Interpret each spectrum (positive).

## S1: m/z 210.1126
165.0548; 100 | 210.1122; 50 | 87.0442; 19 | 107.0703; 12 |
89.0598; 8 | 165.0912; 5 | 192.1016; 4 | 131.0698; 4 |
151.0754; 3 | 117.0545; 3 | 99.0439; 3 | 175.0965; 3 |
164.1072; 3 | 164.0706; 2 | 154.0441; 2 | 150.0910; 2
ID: Ion formula C11H16NO3+; adduct and structure open. (p = 1.00). RT = 125 s.
Peaks: 87.0442 = C4H7O2+; 107.0703 = C4H11O3+; 165.0548 = C9H9O3+ loss of C2H7N; 165.0912 = C10H13O2+ loss of CH3NO; 192.1016 = C11H14NO2+ loss of H2O; 210.1122 = precursor

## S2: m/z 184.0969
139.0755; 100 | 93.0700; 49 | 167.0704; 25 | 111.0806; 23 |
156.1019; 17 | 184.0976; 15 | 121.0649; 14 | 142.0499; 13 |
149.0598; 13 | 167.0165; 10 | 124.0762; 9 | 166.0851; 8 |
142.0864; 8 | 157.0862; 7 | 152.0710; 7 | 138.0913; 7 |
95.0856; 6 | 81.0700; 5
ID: Ion formula C9H14NO3+; adduct and structure open. (p = 0.99). RT = 137 s.
Peaks: 81.0700 = C6H9+; 93.0700 = C7H9+ loss of C2H5NO3; 95.0856 = C7H11+ loss of C2H3NO3; 111.0806 = C7H11O+ loss of C2H3NO2; 121.0649 = C8H9O+ loss of CH5NO2; 124.0762 = C7H10NO+ loss of C2H4O2; 138.0913 = C8H12NO+ loss of CH2O2; 139.0755 = C8H11O2+ loss of CH3NO; 142.0499 = C6H8NO3+ loss of C3H6; 142.0864 = C7H12NO2+ loss of C2H2O; 149.0598 = C9H9O2+ loss of H2O + NH3; 152.0710 = C8H10NO2+ loss of CH4O; 156.1019 = C8H14NO2+ loss of CO; 157.0862 = C8H13O3+ loss of HCN; 167.0704 = C9H11O3+ loss of NH3; 184.0976 = precursor

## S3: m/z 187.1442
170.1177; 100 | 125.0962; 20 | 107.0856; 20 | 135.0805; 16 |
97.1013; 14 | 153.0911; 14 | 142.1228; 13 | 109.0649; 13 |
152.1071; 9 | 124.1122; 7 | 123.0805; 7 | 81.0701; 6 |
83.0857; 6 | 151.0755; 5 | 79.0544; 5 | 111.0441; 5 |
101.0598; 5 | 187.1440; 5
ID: Ion formula C9H19N2O2+; adduct and structure open. (p = 1.00). RT = 175 s.
Peaks: 79.0544 = C6H7+; 81.0701 = C6H9+; 83.0857 = C6H11+; 97.1013 = C7H13+ loss of C2H6N2O2; 101.0598 = C5H9O2+ loss of C4H10N2; 107.0856 = C8H11+ loss of CH8N2O2; 109.0649 = C7H9O+ loss of C2H10N2O; 123.0805 = C8H11O+ loss of CH8N2O; 124.1122 = C8H14N+ loss of CH5NO2; 125.0962 = C8H13O+ loss of CH6N2O; 142.1228 = C8H16NO+ loss of CH3NO; 152.1071 = C9H14NO+ loss of H2O + NH3; 170.1177 = C9H16NO2+ loss of NH3; 187.1440 = precursor
Possible structures for C9H18N2O2 [M+H]+ (probability): nonanediamide, NC(=O)CCCCCCCC(N)=O: 0.37; something else: 0.63

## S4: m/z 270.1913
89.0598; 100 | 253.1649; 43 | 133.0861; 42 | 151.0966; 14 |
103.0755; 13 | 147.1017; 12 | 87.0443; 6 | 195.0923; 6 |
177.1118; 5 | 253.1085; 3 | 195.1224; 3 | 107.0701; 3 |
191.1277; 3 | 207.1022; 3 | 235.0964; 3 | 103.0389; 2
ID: C11H28NO6+; most likely C11H24O6 as [M+NH4]+. No structure assigned. Likely class: Organooxygen compounds. (p = 0.97). RT = 191 s.
Peaks: 87.0443 = C4H7O2+; 89.0598 = C4H9O2+; 103.0755 = C5H11O2+; 133.0861 = C6H13O3+; 147.1017 = C7H15O3+; 151.0966 = C6H15O4+; 177.1118 = C8H17O4+ loss of C3H11NO2; 253.1649 = C11H25O6+ loss of NH3
Possible structures for C11H24O6 [M+NH4]+ (probability): CC(CO)OCCOCCOCCOCCO (in silico): 0.10; CC(O)COCCOCCOCCOCCO: 0.10; 2,5,8,11,14-Pentaoxahexadecan-16-ol, COCCOCCOCCOCCOCCO: 0.07; something else: 0.73

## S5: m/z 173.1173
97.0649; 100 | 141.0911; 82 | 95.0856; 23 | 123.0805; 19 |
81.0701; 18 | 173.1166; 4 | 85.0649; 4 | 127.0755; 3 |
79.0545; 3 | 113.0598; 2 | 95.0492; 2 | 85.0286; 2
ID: Ion formula C9H17O3+; adduct and structure open. (p = 1.00). RT = 220 s.
Peaks: 81.0701 = C6H9+ loss of C3H8O3; 95.0856 = C7H11+ loss of C2H6O3; 97.0649 = C6H9O+ loss of C3H8O2; 123.0805 = C8H11O+ loss of CH6O2; 141.0911 = C8H13O2+ loss of CH4O; 173.1166 = precursor

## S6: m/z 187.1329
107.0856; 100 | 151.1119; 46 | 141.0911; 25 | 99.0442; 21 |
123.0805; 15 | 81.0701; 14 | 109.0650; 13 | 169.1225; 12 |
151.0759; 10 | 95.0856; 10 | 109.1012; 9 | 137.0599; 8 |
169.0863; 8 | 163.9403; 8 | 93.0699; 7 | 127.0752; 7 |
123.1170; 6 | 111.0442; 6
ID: C10H19O3+; most likely C10H18O3 as [M+H]+. No structure assigned. (p = 0.91). RT = 226 s.
Peaks: 81.0701 = C6H9+; 93.0699 = C7H9+ loss of C3H10O3; 95.0856 = C7H11+ loss of C3H8O3; 99.0442 = C5H7O2+ loss of C5H12O; 107.0856 = C8H11+ loss of C2H8O3; 109.0650 = C7H9O+ loss of C3H10O2; 109.1012 = C8H13+ loss of C2H6O3; 123.0805 = C8H11O+ loss of C2H8O2; 123.1170 = C9H15+ loss of CH2O2 + H2O; 127.0752 = C7H11O2+ loss of C3H8O; 141.0911 = C8H13O2+ loss of C2H6O; 151.1119 = C10H15O+ loss of 2 H2O; 169.1225 = C10H17O2+ loss of H2O

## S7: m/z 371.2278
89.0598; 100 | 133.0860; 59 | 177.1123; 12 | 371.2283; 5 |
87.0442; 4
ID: Ion formula C16H35O9+; adduct and structure open. Likely class: Organooxygen compounds. (p = 0.99). RT = 227 s.
Peaks: 87.0442 = C4H7O2+; 89.0598 = C4H9O2+; 133.0860 = C6H13O3+; 177.1123 = C8H17O4+; 371.2283 = precursor

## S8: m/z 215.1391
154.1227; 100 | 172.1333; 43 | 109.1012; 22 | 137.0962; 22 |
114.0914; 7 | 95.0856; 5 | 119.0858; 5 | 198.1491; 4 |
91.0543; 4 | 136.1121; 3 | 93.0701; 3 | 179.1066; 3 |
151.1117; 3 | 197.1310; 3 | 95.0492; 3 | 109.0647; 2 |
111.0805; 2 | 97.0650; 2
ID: C10H19N2O3+; most likely C10H18N2O3 as [M+H]+. No structure assigned. (p = 0.93). RT = 256 s.
Peaks: 95.0856 = C7H11+; 109.1012 = C8H13+; 114.0914 = C6H12NO+; 119.0858 = C9H11+ loss of CH8N2O3; 137.0962 = C9H13O+ loss of CH6N2O2; 154.1227 = C9H16NO+ loss of CH3NO2; 172.1333 = C9H18NO2+ loss of HNCO
Possible structures for C10H18N2O3 [M+H]+ (probability): Dethiobiotin, CC1NC(=O)NC1CCCCCC(=O)O: 0.34; 2-[1-[(carbamoylamino)methyl]cyclohexyl]acetic acid, NC(=O)NCC1(CC(=O)O)CCCCC1: 0.04; something else: 0.62

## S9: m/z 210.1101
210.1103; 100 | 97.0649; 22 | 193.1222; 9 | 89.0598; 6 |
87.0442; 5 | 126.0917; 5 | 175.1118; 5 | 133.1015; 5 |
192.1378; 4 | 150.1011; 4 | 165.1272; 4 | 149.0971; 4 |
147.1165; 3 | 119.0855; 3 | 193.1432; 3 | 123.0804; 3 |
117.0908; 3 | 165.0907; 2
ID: Ion formula C9H17NNaO3+; adduct and structure open. Another ion of the same compound would help confirm this. (p = 0.92). RT = 257 s.
Peaks: 87.0442 = C4H7O2+; 89.0598 = C4H9O2+; 97.0649 = C6H9O+; 117.0908 = C6H13O2+ loss of C3H4NNaO; 119.0855 = C9H11+ loss of H6NNaO3; 123.0804 = C8H11O+ loss of CH6NNaO2; 126.0917 = C7H12NO+ loss of C2H5NaO2; 210.1103 = precursor

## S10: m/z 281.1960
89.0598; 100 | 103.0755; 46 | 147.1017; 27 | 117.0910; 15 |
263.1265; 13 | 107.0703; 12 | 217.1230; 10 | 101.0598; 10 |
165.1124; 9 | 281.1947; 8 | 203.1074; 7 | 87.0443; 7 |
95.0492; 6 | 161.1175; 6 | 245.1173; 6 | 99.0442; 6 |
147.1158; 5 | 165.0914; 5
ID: C13H29O6+; most likely C13H28O6 as [M+H]+. No structure assigned. Likely class: Organooxygen compounds. (p = 0.96). RT = 259 s.
Peaks: 87.0443 = C4H7O2+; 89.0598 = C4H9O2+; 95.0492 = C6H7O+; 99.0442 = C5H7O2+; 101.0598 = C5H9O2+; 103.0755 = C5H11O2+; 107.0703 = C4H11O3+; 117.0910 = C6H13O2+; 147.1017 = C7H15O3+; 161.1175 = C8H17O3+; 165.0914 = C10H13O2+; 165.1124 = C7H17O4+; 281.1947 = precursor

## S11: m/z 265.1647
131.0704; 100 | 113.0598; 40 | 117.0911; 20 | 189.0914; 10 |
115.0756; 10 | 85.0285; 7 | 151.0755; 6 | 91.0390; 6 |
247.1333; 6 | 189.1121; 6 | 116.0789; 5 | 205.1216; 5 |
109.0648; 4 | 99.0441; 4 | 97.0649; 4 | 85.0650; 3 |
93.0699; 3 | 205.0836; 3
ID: C12H25O6+; most likely C12H24O6 as [M+H]+. No structure assigned. (p = 0.97). RT = 274 s.
Peaks: 85.0285 = C4H5O2+; 91.0390 = C3H7O3+; 99.0441 = C5H7O2+; 109.0648 = C7H9O+; 113.0598 = C6H9O2+; 115.0756 = C6H11O2+; 117.0911 = C6H13O2+; 131.0704 = C6H11O3+; 151.0755 = C9H11O2+; 189.1121 = C9H17O4+ loss of C3H8O2

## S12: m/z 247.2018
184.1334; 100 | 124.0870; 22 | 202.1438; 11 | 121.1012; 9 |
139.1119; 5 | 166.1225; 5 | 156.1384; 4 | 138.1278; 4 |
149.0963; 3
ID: Ion formula C12H27N2O3+; adduct and structure open. (p = 0.98). RT = 303 s.
Peaks: 121.1012 = C9H13+; 138.1278 = C9H16N+; 139.1119 = C9H15O+; 156.1384 = C9H18NO+ loss of C3H9NO2; 166.1225 = C10H16NO+ loss of C2H11NO2; 184.1334 = C10H18NO2+ loss of C2H9NO; 202.1438 = C10H20NO3+ loss of C2H7N

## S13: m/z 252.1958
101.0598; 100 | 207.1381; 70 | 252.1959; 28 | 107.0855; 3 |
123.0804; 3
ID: Best ion formula, uncertain: C15H26NO2+. (p = 0.83). RT = 315 s.
Peaks: 101.0598 = C5H9O2+; 207.1381 = C13H19O2+ loss of C2H7N; 252.1959 = precursor

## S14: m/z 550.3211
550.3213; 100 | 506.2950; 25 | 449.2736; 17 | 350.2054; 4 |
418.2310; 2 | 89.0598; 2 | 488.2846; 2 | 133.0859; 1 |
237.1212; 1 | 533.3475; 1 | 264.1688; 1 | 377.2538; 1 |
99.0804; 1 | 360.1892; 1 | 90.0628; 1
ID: C25H45N5NaO7+; most likely C25H45N5O7 as [M+Na]+. No structure assigned. (p = 0.98). RT = 318 s.
Peaks: 237.1212 = C10H18N2NaO3+; 350.2054 = C16H29N3NaO4+; 449.2736 = C21H38N4NaO5+; 488.2846 = C23H39N5NaO5+ loss of C2H6O2; 506.2950 = C23H41N5NaO6+ loss of C2H4O; 550.3213 = precursor

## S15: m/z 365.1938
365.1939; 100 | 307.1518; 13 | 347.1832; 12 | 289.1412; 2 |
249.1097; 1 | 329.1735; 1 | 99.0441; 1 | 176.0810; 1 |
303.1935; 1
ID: C18H30NaO6+; most likely C18H30O6 as [M+Na]+. No structure assigned. (p = 0.98). RT = 347 s.
Peaks: 99.0441 = C5H7O2+; 249.1097 = C12H18NaO4+; 289.1412 = C15H22NaO4+ loss of C3H8O2; 303.1935 = C17H28NaO3+ loss of CH2O3; 307.1518 = C15H24NaO5+ loss of C3H6O; 347.1832 = C18H28NaO5+ loss of H2O; 365.1939 = precursor
Possible structures for C18H30O6 [M+Na]+ (probability): 2,3-Dinor-TXB2 (LMFA03030003), CCCCCC(O)C=CC1OC(O)CC(O)C1CC=CCC(=O)O: 0.06; 2,3-Dinor-6-keto-prostaglandin F1 a, CCCCCC(O)C=CC1C(O)CC(O)C1CC(=O)CCC(=O)O: 0.05; something else: 0.89

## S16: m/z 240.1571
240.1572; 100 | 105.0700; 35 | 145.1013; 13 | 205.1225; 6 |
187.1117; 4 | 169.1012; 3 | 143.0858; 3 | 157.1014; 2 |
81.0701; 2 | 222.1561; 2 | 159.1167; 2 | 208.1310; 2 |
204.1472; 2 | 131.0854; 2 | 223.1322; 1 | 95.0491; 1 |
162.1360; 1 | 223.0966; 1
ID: Ion formula C11H23NNaO3+; adduct and structure open. Another ion of the same compound would help confirm this. (p = 0.96). RT = 358 s.
Peaks: 81.0701 = C6H9+; 105.0700 = C8H9+; 131.0854 = C10H11+; 145.1013 = C11H13+ loss of H10NNaO3; 208.1310 = C10H19NNaO2+ loss of CH4O; 240.1572 = precursor

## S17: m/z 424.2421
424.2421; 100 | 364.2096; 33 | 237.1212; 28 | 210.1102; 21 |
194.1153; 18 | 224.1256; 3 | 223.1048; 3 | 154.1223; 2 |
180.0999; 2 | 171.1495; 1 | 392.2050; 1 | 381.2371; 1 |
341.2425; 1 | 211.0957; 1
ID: C19H35N3NaO6+; most likely C19H35N3O6 as [M+Na]+. No structure assigned. (p = 0.98). RT = 368 s.
Peaks: 154.1223 = C9H16NO+; 171.1495 = C9H19N2O+; 180.0999 = C8H15NNaO2+; 194.1153 = C9H17NNaO2+; 210.1102 = C9H17NNaO3+; 223.1048 = C9H16N2NaO3+; 224.1256 = C10H19NNaO3+; 237.1212 = C10H18N2NaO3+; 364.2096 = C18H31NNaO5+ loss of CH4N2O; 424.2421 = precursor

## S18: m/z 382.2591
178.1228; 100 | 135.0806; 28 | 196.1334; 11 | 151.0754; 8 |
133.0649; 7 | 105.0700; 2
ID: Best ion formula, uncertain: C21H36NO5+. (p = 0.66). RT = 374 s.
Peaks: 133.0649 = C9H9O+; 135.0806 = C9H11O+; 151.0754 = C9H11O2+; 178.1228 = C11H16NO+; 196.1334 = C11H18NO2+

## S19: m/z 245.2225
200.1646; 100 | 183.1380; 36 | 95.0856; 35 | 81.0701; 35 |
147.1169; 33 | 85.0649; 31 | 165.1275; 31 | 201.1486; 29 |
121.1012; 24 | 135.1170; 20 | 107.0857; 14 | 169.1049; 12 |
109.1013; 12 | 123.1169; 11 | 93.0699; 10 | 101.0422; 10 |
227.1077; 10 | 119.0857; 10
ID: Ion formula C13H29N2O2+; adduct and structure open. Another ion of the same compound would help confirm this. (p = 0.91). RT = 390 s.
Peaks: 81.0701 = C6H9+; 85.0649 = C5H9O+; 93.0699 = C7H9+; 95.0856 = C7H11+; 107.0857 = C8H11+; 109.1013 = C8H13+; 119.0857 = C9H11+; 121.1012 = C9H13+; 123.1169 = C9H15+; 135.1170 = C10H15+; 200.1646 = C11H22NO2+ loss of C2H7N

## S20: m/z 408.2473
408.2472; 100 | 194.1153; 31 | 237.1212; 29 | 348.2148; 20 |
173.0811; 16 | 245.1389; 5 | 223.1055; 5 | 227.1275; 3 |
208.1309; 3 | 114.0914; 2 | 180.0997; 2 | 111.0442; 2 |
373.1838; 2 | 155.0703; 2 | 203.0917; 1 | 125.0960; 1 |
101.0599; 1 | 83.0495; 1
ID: C19H35N3NaO5+; most likely C19H35N3O5 as [M+Na]+. No structure assigned. (p = 0.93). RT = 393 s.
Peaks: 111.0442 = C6H7O2+; 114.0914 = C6H12NO+; 125.0960 = C8H13O+; 155.0703 = C8H11O3+; 173.0811 = C8H13O4+; 180.0997 = C8H15NNaO2+; 194.1153 = C9H17NNaO2+; 203.0917 = C9H15O5+; 208.1309 = C10H19NNaO2+; 223.1055 = C9H16N2NaO3+; 227.1275 = C12H19O4+; 237.1212 = C10H18N2NaO3+; 245.1389 = C12H21O5+; 348.2148 = C18H31NNaO4+ loss of CH4N2O; 408.2472 = precursor

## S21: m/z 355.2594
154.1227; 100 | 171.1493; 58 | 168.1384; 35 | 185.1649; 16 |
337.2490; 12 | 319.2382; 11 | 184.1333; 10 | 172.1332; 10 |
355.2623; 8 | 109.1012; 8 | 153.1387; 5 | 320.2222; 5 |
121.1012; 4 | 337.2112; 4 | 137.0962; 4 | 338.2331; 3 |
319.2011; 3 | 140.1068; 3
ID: C19H35N2O4+; most likely C19H34N2O4 as [M+H]+. No structure assigned. (p = 0.87). RT = 415 s.
Peaks: 109.1012 = C8H13+; 121.1012 = C9H13+; 137.0962 = C9H13O+; 153.1387 = C9H17N2+; 154.1227 = C9H16NO+; 168.1384 = C10H18NO+; 171.1493 = C9H19N2O+; 172.1332 = C9H18NO2+; 184.1333 = C10H18NO2+; 185.1649 = C10H21N2O+; 319.2382 = C19H31N2O2+ loss of 2 H2O; 320.2222 = C19H30NO3+ loss of H2O + NH3; 337.2490 = C19H33N2O3+ loss of H2O; 355.2623 = precursor

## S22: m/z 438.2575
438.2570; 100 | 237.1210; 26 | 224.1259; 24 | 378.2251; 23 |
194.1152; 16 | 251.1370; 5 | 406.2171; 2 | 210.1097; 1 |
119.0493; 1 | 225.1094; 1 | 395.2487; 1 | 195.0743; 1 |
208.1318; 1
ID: Not annotated. RT = 431 s

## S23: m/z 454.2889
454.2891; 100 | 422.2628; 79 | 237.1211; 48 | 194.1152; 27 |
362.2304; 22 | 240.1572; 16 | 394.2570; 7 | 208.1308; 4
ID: C21H41N3NaO6+; most likely C21H41N3O6 as [M+Na]+. No structure assigned. (p = 0.94). RT = 441 s.
Peaks: 194.1152 = C9H17NNaO2+; 208.1308 = C10H19NNaO2+; 237.1211 = C10H18N2NaO3+; 240.1572 = C11H23NNaO3+; 362.2304 = C19H33NNaO4+ loss of C2H8N2O2; 394.2570 = C20H37NNaO5+ loss of CH4N2O; 422.2628 = C20H37N3NaO5+ loss of CH4O; 454.2891 = precursor

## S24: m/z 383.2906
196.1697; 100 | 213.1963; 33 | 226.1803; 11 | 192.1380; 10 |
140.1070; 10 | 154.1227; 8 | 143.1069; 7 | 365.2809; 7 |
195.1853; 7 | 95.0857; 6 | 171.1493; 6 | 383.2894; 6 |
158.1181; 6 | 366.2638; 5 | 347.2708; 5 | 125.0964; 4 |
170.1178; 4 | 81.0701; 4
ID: C21H39N2O4+; most likely C21H38N2O4 as [M+H]+. No structure assigned. (p = 0.84). RT = 484 s.
Peaks: 81.0701 = C6H9+; 95.0857 = C7H11+; 125.0964 = C8H13O+; 140.1070 = C8H14NO+; 143.1069 = C8H15O2+; 154.1227 = C9H16NO+; 158.1181 = C8H16NO2+; 170.1178 = C9H16NO2+; 171.1493 = C9H19N2O+; 192.1380 = C12H18NO+; 195.1853 = C12H23N2+; 196.1697 = C12H22NO+; 213.1963 = C12H25N2O+; 226.1803 = C13H24NO2+; 365.2809 = C21H37N2O3+ loss of H2O; 366.2638 = C21H36NO4+ loss of NH3; 383.2894 = precursor

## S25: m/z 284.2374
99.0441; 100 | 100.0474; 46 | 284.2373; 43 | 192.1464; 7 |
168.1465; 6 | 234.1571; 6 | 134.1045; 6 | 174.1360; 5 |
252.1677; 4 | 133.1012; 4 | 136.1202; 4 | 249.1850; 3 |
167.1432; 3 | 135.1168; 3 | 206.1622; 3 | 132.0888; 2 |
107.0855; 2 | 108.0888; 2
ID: Unassigned. RT = 497 s

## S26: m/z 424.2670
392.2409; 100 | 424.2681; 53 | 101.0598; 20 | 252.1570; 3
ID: C21H39NNaO6+; most likely C21H39NO6 as [M+Na]+. No structure assigned. (p = 0.94). RT = 512 s.
Peaks: 101.0598 = C5H9O2+; 392.2409 = C20H35NNaO5+ loss of CH4O; 424.2681 = precursor

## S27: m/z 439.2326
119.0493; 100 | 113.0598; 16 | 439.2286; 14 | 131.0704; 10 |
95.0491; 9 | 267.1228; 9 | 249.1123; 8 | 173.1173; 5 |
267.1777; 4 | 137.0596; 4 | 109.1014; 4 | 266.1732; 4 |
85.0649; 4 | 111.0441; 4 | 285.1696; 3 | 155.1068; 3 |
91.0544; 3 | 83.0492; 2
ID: Best ion formula, uncertain: C23H35O8+. (p = 0.63). RT = 522 s.
Peaks: 95.0491 = C6H7O+; 113.0598 = C6H9O2+; 119.0493 = C8H7O+; 131.0704 = C6H11O3+; 173.1173 = C9H17O3+; 249.1123 = C14H17O4+; 267.1228 = C14H19O5+; 439.2286 = precursor

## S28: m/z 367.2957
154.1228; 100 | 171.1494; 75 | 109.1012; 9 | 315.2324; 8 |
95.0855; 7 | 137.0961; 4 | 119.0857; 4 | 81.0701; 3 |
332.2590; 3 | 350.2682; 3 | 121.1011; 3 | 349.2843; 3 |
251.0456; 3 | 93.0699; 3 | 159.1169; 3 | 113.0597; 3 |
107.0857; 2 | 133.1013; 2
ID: Best ion formula, uncertain: C21H39N2O3+. (p = 0.63). RT = 532 s.
Peaks: 95.0855 = C7H11+; 109.1012 = C8H13+; 154.1228 = C9H16NO+; 171.1494 = C9H19N2O+

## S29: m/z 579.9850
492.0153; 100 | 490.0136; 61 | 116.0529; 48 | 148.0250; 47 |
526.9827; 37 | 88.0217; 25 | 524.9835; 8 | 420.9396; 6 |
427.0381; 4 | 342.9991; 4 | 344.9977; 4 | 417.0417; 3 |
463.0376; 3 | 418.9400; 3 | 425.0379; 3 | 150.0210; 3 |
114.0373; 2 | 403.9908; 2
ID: Not annotated. RT = 540 s

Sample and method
Source given for the study: environmental samples
MS platform: Q Exactive
Study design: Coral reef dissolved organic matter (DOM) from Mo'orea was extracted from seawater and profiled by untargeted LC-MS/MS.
Setting: coral reef, Mo'orea
Material: seawater DOM (PPL extract)
Method: Q Exactive LC-MS/MS, PPL extract
Study: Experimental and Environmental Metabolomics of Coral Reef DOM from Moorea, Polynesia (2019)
